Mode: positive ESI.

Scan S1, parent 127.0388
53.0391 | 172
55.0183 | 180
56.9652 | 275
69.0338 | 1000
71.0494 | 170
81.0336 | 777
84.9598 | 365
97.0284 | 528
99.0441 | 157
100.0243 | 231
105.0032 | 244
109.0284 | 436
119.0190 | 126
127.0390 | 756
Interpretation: Fragments: 109.0284 C6H5O2+, 97.0284 C5H5O2+, 81.0336 C5H5O+, 69.0338 C4H5O+. Composition C6H7O3+; not identified further. RT = 0.3 min

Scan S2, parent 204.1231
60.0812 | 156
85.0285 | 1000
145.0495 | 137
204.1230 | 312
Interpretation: Composition C9H18NO4+; not identified further. Likely class: Carboxylic acids and derivatives. RT = 0.3 min

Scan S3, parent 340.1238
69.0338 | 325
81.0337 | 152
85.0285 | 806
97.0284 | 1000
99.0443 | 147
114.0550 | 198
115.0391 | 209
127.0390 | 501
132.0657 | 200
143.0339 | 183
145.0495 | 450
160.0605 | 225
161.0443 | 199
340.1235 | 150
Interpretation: Composition C12H22NO10+; not identified further. RT = 0.3 min

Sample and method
Sample origin: Mus musculus
Instrument: Q Exactive
Latitude and longitude as deposited: 40.10 N, 107.25 W
Time: day -1
Material: feces
Social defeat: SD
Treatment: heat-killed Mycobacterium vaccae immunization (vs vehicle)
Strain: C57BL/6N
Method: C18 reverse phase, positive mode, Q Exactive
Setting: chronic disruption of rhythms
Study: ONR Primary - Stool
Keywords: GNPS, stool, sleep, metabolomics
MassIVE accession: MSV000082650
